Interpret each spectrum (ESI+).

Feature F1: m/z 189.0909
189.090 51 = precursor; 171.081 83 = C12H11O+ loss of H2O; 161.080 4; 153.070 24 = C12H9+ loss of 2 H2O; 147.080 6 = C10H11O+ loss of C2H2O; 145.065 11 = C10H9O+ loss of C2H4O; 144.081 6; 143.086 100 = C11H11+ loss of CH2O2; 130.050 20; 129.070 51 = C10H9+ loss of C2H4O2; 128.062 43 = C10H8+•; 117.070 15 = C9H9+ loss of C3H4O2; 115.054 6 = C9H7+ loss of C3H6O2; 112.076 5; 111.044 72 = C6H7O2+ loss of C6H6; 107.049 7 = C7H7O+ loss of C5H6O; 105.034 49 = C7H5O+ loss of C5H8O; 91.054 9 = C7H7+ loss of C5H6O2; 83.049 29 = C5H7O+ loss of C7H6O; 79.054 4 = C6H7+ loss of C6H6O2
Annotation?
The ion is C12H13O2+. Estimated probability 1.00. tR 2.7 min.

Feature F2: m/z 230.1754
230.175 100 = precursor; 213.112 5; 213.058 8; 212.164 34 = C12H22NO2+ loss of H2O; 195.138 4 = C12H19O2+ loss of H2O + NH3; 195.102 5; 177.091 4; 170.153 6 = C10H20NO+ loss of C2H4O2; 169.086 3; 167.107 6 = C10H15O2+ loss of C2H9NO; 155.071 5; 153.091 3 = C9H13O2+ loss of C3H11NO; 149.096 16 = C10H13O+ loss of C2H11NO2; 142.123 4 = C8H16NO+ loss of C4H8O2; 139.112 13 = C9H15O+ loss of C3H9NO2; 137.061 3; 135.080 3 = C9H11O+ loss of C3H13NO2; 133.100 3; 131.086 5 = C10H11+ loss of C2H13NO3; 125.096 10 = C8H13O+ loss of C4H11NO2; 123.080 3; 121.101 10 = C9H13+ loss of C3H11NO3; 119.085 6 = C9H11+ loss of C3H13NO3; 109.101 3 = C8H13+ loss of C4H11NO3; 109.065 9 = C7H9O+ loss of C5H15NO2; 107.086 13 = C8H11+ loss of C4H13NO3; 105.070 4 = C8H9+ loss of C4H15NO3; 97.065 7 = C6H9O+ loss of C6H15NO2; 96.045 15 = C5H6NO+ loss of C7H18O2; 95.085 6 = C7H11+ loss of C5H13NO3; 93.070 8 = C7H9+ loss of C5H15NO3; 81.070 8 = C6H9+ loss of C6H15NO3; 79.055 6 = C6H7+ loss of C6H17NO3
Identity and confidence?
The ion is C12H24NO3+. Estimated probability 0.99. tR 2.6 min.

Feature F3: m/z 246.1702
246.170 11 = precursor; 229.144 17 = C12H21O4+ loss of NH3; 229.109 7; 211.133 74 = C12H19O3+ loss of H2O + NH3; 211.097 13; 201.095 6; 193.122 100 = C12H17O2+ loss of 2 H2O + NH3; 183.138 25 = C11H19O2+ loss of CH5NO2; 175.112 26 = C12H15O+ loss of H9NO3; 171.102 8 = C9H15O3+ loss of C3H9NO; 170.118 32 = C9H16NO2+ loss of C3H8O2; 169.086 61 = C9H13O3+ loss of C3H11NO; 165.128 28 = C11H17O+ loss of CH7NO3; 151.112 25 = C10H15O+ loss of C2H9NO3; 147.117 40 = C11H15+ loss of CH9NO4; 143.107 10 = C8H15O2+ loss of C4H9NO2; 140.107 11; 135.081 42 = C9H11O+ loss of C3H13NO3; 130.086 11; 125.096 10 = C8H13O+ loss of C4H11NO3; 123.117 31 = C9H15+ loss of C3H9NO4; 123.080 24; 119.086 9 = C9H11+ loss of C3H13NO4; 116.070 21; 114.055 12; 113.060 9 = C6H9O2+ loss of C6H15NO2; 111.080 6 = C7H11O+ loss of C5H13NO3; 109.101 11 = C8H13+ loss of C4H11NO4; 109.065 68 = C7H9O+ loss of C5H15NO3; 107.085 27 = C8H11+ loss of C4H13NO4; 101.060 34 = C5H9O2+ loss of C7H15NO2; 95.086 6 = C7H11+ loss of C5H13NO4; 85.065 10 = C5H9O+ loss of C7H15NO3; 83.086 6 = C6H11+ loss of C6H13NO4; 83.049 13 = C5H7O+ loss of C7H17NO3; 81.070 8 = C6H9+ loss of C6H15NO4
Which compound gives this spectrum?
The ion is C12H24NO4+. Estimated probability 1.00. tR 2.7 min.

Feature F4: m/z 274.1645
257.139 48 = C13H21O5+ loss of NH3; 239.128 100 = C13H19O4+ loss of H2O + NH3; 221.118 48 = C13H17O3+ loss of 2 H2O + NH3; 213.091 19; 211.133 49 = C12H19O3+ loss of CH5NO2; 203.107 19 = C13H15O2+ loss of H9NO3; 193.123 77 = C12H17O2+ loss of CH7NO3; 181.086 15 = C10H13O3+ loss of C3H11NO2; 179.107 11 = C11H15O2+ loss of C2H9NO3; 175.112 22 = C12H15O+ loss of CH9NO4; 169.122 25 = C10H17O2+ loss of C3H7NO3; 167.994 13; 165.127 8 = C11H17O+ loss of C2H7NO4; 161.096 11 = C11H13O+ loss of C2H11NO4; 151.112 15 = C10H15O+ loss of C3H9NO4; 151.097 12 = C6H15O4+ loss of C7H9NO; 147.117 10 = C11H15+ loss of C2H9NO5; 139.075 11 = C8H11O2+ loss of C5H13NO3; 136.121 10; 135.117 11 = C10H15+ loss of C3H9NO5; 133.101 8 = C10H13+ loss of C3H11NO5; 125.060 13 = C7H9O2+ loss of C6H15NO3; 123.117 8 = C9H15+ loss of C4H9NO5; 123.081 21; 121.101 7 = C9H13+ loss of C4H11NO5; 119.049 16 = C8H7O+ loss of C5H17NO4; 113.060 77 = C6H9O2+ loss of C7H15NO3; 111.081 51 = C7H11O+ loss of C6H13NO4; 111.044 35 = C6H7O2+ loss of C7H17NO3; 109.065 11 = C7H9O+ loss of C6H15NO4; 107.049 14 = C7H7O+ loss of C6H17NO4; 101.060 43 = C5H9O2+ loss of C8H15NO3; 99.044 31 = C5H7O2+ loss of C8H17NO3; 97.065 17 = C6H9O+ loss of C7H15NO4; 95.086 13 = C7H11+ loss of C6H13NO5; 93.070 9 = C7H9+ loss of C6H15NO5
Best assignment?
Likely formula C13H20O5 ([M+NH4]+, ion C13H24NO5+). Estimated probability 0.96. tR 2.6 min.
Possible structures for C13H20O5 [M+NH4]+ (probability): CC1CC(C)(C2OC(=O)C(C)C(O)C2C)OC1=O, p=26%; CC(=O)C1(C)CC2(O)CC(C)(C(C)=O)OC2(C)O1, p=8%; none of these, p=66%

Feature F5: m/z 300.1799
283.152 40; 276.896 5; 265.144 40 = C15H21O4+ loss of H2O + NH3; 255.027 6; 253.880 12; 247.133 16 = C15H19O3+ loss of 2 H2O + NH3; 247.077 5; 229.122 7 = C15H17O2+ loss of H9NO3; 225.112 90 = C12H17O4+ loss of C3H9NO; 223.133 9 = C13H19O3+ loss of C2H7NO2; 207.101 15 = C12H15O3+ loss of C3H11NO2; 205.123 11 = C13H17O2+ loss of C2H9NO3; 201.127 4 = C14H17O+ loss of CH9NO4; 197.891 6; 189.091 9 = C12H13O2+ loss of C3H13NO3; 187.112 7 = C13H15O+ loss of C2H11NO4; 183.117 4 = C14H15+ loss of CH11NO5; 181.086 100 = C10H13O3+ loss of C5H13NO2; 179.107 22 = C11H15O2+ loss of C4H11NO3; 169.086 12 = C9H13O3+ loss of C6H13NO2; 163.075 7 = C10H11O2+ loss of C5H15NO3; 161.096 13 = C11H13O+ loss of C4H13NO4; 156.102 5 = C8H14NO2+ loss of C7H12O3; 153.091 18 = C9H13O2+ loss of C6H13NO3; 145.102 4 = C11H13+ loss of C4H13NO5; 139.075 4 = C8H11O2+ loss of C7H15NO3; 133.086 10 = C6H13O3+ loss of C9H13NO2; 125.060 4 = C7H9O2+ loss of C8H17NO3; 123.081 4; 111.080 10 = C7H11O+ loss of C8H15NO4; 111.044 7 = C6H7O2+ loss of C9H19NO3; 105.070 5 = C8H9+ loss of C7H17NO5; 97.065 7 = C6H9O+; 91.054 5 = C7H7+; 89.060 18 = C4H9O2+; 86.097 19
What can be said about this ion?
Likely formula C15H22O5 ([M+NH4]+, ion C15H26NO5+). Estimated probability 0.99. tR 2.7 min.

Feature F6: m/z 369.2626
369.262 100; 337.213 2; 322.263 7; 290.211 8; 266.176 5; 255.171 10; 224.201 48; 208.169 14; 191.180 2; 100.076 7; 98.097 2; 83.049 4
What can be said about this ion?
Not annotated. tR 2.7 min.

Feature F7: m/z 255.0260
255.026 100 = precursor; 179.064 9 = C9H11N2S+ loss of CO2S; 178.056 96 = C9H10N2S+•; 149.030 46 = C8H7NS+•; 104.017 8 = C3H6NOS+ loss of C7H5NOS; 76.022 36 = C2H6NS+ loss of C8H5NO2S
What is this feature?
Ion formula probably C10H11N2O2S2+. Estimated probability 0.76. tR 2.6 min.

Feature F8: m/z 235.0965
217.119 5; 217.086 23 = C13H13O3+ loss of H2O; 199.075 4 = C13H11O2+ loss of 2 H2O; 189.091 6 = C12H13O2+ loss of CH2O2; 171.081 20 = C12H11O+ loss of CH2O2 + H2O; 157.065 47 = C11H9O+ loss of C2H6O3; 143.085 4 = C11H11+ loss of C2H4O4; 120.081 4; 115.039 5 = C5H7O3+ loss of C8H8O; 105.034 100 = C7H5O+ loss of C6H10O3; 95.049 4 = C6H7O+ loss of C7H8O3; 87.044 14 = C4H7O2+ loss of C9H8O2
Best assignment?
Likely formula C13H14O4 ([M+H]+, ion C13H15O4+). Estimated probability 0.74. tR 2.7 min.
Possible structures for C13H14O4 [M+H]+ (probability): 5,7-dioxo-7-phenylheptanoic acid, O=C(O)CCCC(=O)CC(=O)c1ccccc1, p=10%; 5-[(1R)-1-hydroxy-3-oxo-3-phenylpropyl]oxolan-2-one, O=C1CCC(C(O)CC(=O)c2ccccc2)O1, p=5%; none of these, p=85%

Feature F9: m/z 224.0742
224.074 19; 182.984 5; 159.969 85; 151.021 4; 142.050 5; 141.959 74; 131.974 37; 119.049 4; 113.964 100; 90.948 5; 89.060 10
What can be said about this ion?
No confident match or formula. tR 2.7 min.

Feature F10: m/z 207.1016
189.091 100 = C12H13O2+ loss of H2O; 171.081 33 = C12H11O+ loss of 2 H2O; 143.086 25 = C11H11+ loss of CH2O2 + H2O; 129.070 17 = C10H9+ loss of C2H6O3; 128.062 7; 111.044 37; 105.034 9; 89.060 6; 83.049 8
What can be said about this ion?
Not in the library, but it fragments like Butylidenephthalide (CCCC=C1OC(=O)c2ccccc21) offset by +18.0106 = +H2O. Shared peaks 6, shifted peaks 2. That gives C12H15O3+. The scaffold is a hypothesis. tR 2.8 min.

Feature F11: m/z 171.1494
171.149 100 = precursor; 147.945 5; 111.080 5 = C7H11O+ loss of C2H8N2; 89.071 64 = C3H9N2O+ loss of C6H10; 83.086 11 = C6H11+ loss of C3H8N2O
Identity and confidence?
Likely formula C9H18N2O ([M+H]+, ion C9H19N2O+). Estimated probability 0.91. tR 2.8 min.
Possible structures for C9H18N2O [M+H]+ (probability): 2-amino-N-cyclohexylpropanamide, CC(N)C(=O)NC1CCCCC1, p=8%; 2-(methylamino)-N-(1-methylcyclopentyl)acetamide, CNCC(=O)NC1(C)CCCC1, p=4%; 1-Cyclohexyl-3-ethylurea, CCNC(=O)NC1CCCCC1, p=4%; none of these, p=84%

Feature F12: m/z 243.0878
243.088 100 = precursor; 218.093 1; 216.077 14 = C11H10N3O2+ loss of HCN; 200.082 3 = C11H10N3O+ loss of HNCO; 198.149 1; 198.066 2 = C11H8N3O+ loss of CH3NO; 198.026 1; 197.097 1; 190.097 1; 174.103 1; 172.087 14 = C10H10N3+ loss of C2HNO2; 129.964 1
What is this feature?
lumichrome, C12H10N4O2, [M+H]+, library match (level 2). SMILES Cc1cc2nc3[nH]c(=O)[nH]c(=O)c3nc2cc1C Regioisomers cannot be ruled out by MS2. Compound class: Organoheterocyclic compounds > Pteridines and derivatives. tR 2.7 min.

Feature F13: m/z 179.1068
179.106 81 = precursor; 161.132 8; 161.096 34 = C11H13O+ loss of H2O; 161.060 11; 146.961 27; 143.085 15 = C11H11+ loss of 2 H2O; 137.096 100 = C9H13O+ loss of C2H2O; 136.089 7; 133.101 35 = C10H13+ loss of CH2O2; 133.065 9 = C9H9O+ loss of C2H6O; 131.086 16 = C10H11+ loss of CH4O2; 128.951 37; 128.062 15 = C10H8+•; 123.081 32; 121.101 32 = C9H13+ loss of C2H2O2; 121.065 15 = C8H9O+ loss of C3H6O; 119.086 49 = C9H11+ loss of C2H4O2; 119.050 13 = C8H7O+ loss of C3H8O; 117.070 10 = C9H9+ loss of C2H6O2; 109.101 8 = C8H13+ loss of C3H2O2; 109.064 10 = C7H9O+ loss of C4H6O; 107.086 9 = C8H11+ loss of C3H4O2; 106.037 16; 105.070 43 = C8H9+ loss of C3H6O2; 105.033 9 = C7H5O+ loss of C4H10O; 102.860 6; 99.044 9 = C5H7O2+ loss of C6H8; 95.086 11 = C7H11+ loss of C4H4O2; 95.049 17 = C6H7O+ loss of C5H8O; 93.070 20 = C7H9+ loss of C4H6O2; 93.064 6; 91.054 48 = C7H7+ loss of C4H8O2; 85.028 9 = C4H5O2+ loss of C7H10; 81.070 16 = C6H9+ loss of C5H6O2; 81.034 12 = C5H5O+ loss of C6H10O; 79.054 14 = C6H7+ loss of C5H8O2
Best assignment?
The ion is C11H15O2+. Estimated probability 1.00. tR 2.7 min.

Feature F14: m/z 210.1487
210.149 58 = precursor; 192.138 100 = C12H18NO+ loss of H2O; 123.068 10; 122.060 16 = C7H8NO+ loss of C5H12O; 94.065 4 = C6H8N+ loss of C6H12O2
Annotation?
Ion formula probably C12H20NO2+. Estimated probability 0.62. tR 2.7 min.

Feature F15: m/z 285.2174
285.217 100 = precursor; 229.155 11 = C11H21N2O3+ loss of C4H8; 212.165 73 = C12H22NO2+ loss of C3H7NO; 199.157 4; 184.133 4 = C10H18NO2+ loss of C5H11NO; 156.138 6 = C9H18NO+ loss of C6H11NO2; 156.102 6 = C8H14NO2+ loss of C7H15NO; 138.128 5 = C9H16N+ loss of C6H13NO3; 115.075 3 = C6H11O2+ loss of C9H18N2O; 112.112 3 = C7H14N+ loss of C8H15NO3; 98.097 6 = C6H12N+ loss of C9H17NO3
Best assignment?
Ion formula probably C15H29N2O3+. Estimated probability 0.77. tR 2.7 min.

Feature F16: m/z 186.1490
186.149 100 = precursor; 159.102 7; 151.112 2 = C10H15O+ loss of H2O + NH3; 141.091 4 = C8H13O2+ loss of C2H7N; 133.101 3 = C10H13+ loss of 2 H2O + NH3; 123.117 11 = C9H15+ loss of CH5NO2; 123.081 2; 97.065 4 = C6H9O+ loss of C4H11NO; 95.086 39 = C7H11+ loss of C3H9NO2; 93.070 2 = C7H9+ loss of C3H11NO2; 83.086 3 = C6H11+ loss of C4H9NO2; 81.070 5 = C6H9+ loss of C4H11NO2
What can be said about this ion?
The ion is C10H20NO2+. Estimated probability 1.00. tR 2.5 min.
Possible structures (probability): Atagabalin, CC1CC(CN)(CC(=O)O)CC1C as [M+H]+, p=15%; Geranic acid, CC(C)=CCCC(C)=CC(=O)O as [M+NH4]+, p=4%; none of these, p=81%

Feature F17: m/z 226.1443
226.146 13 = precursor; 209.117 32 = C12H17O3+ loss of NH3; 191.107 100 = C12H15O2+ loss of H2O + NH3; 173.096 15 = C12H13O+ loss of 2 H2O + NH3; 145.101 6 = C11H13+ loss of CH7NO3; 131.086 21 = C10H11+ loss of C2H9NO3
What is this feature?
The ion is C12H20NO3+. Estimated probability 1.00. tR 2.6 min.

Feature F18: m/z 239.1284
239.127 32 = precursor; 221.117 17 = C13H17O3+ loss of H2O; 211.036 23; 203.143 9; 203.107 35 = C13H15O2+ loss of 2 H2O; 181.085 43; 179.107 25 = C11H15O2+ loss of C2H4O2; 175.112 18 = C12H15O+ loss of CH2O2 + H2O; 173.096 10 = C12H13O+ loss of CH6O3; 163.112 15 = C11H15O+ loss of C2H4O3; 163.075 26 = C10H11O2+ loss of C3H8O2; 161.097 26 = C11H13O+ loss of C2H6O3; 159.117 14 = C12H15+ loss of CH4O4; 157.134 26; 157.101 15 = C12H13+ loss of CH6O4; 139.076 16 = C8H11O2+ loss of C5H8O2; 137.096 9 = C9H13O+ loss of C4H6O3; 135.081 12 = C9H11O+ loss of C4H8O3; 133.101 16 = C10H13+ loss of C3H6O4; 125.060 11 = C7H9O2+ loss of C6H10O2; 123.081 88; 121.101 30 = C9H13+ loss of C4H6O4; 119.086 19 = C9H11+ loss of C4H8O4; 112.112 21; 111.080 13 = C7H11O+ loss of C6H8O3; 107.086 17 = C8H11+ loss of C5H8O4; 105.070 19 = C8H9+ loss of C5H10O4; 101.060 10 = C5H9O2+ loss of C8H10O2; 99.044 100 = C5H7O2+ loss of C8H12O2; 97.065 14 = C6H9O+ loss of C7H10O3; 95.085 19 = C7H11+ loss of C6H8O4; 95.049 9 = C6H7O+ loss of C7H12O3; 91.054 11 = C7H7+ loss of C6H12O4; 89.060 18 = C4H9O2+ loss of C9H10O2; 88.022 13; 79.055 10 = C6H7+ loss of C7H12O4
Best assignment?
The ion is C13H19O4+. Estimated probability 1.00. tR 2.6 min.

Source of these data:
Organism or sample type: Marinobacter
Instrument: Q Exactive
Preparation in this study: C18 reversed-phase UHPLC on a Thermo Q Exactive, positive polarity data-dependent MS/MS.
Sample: treatment: iron 3 mM
Data set: Bacterial inhibitory zone exp 20190118
MassIVE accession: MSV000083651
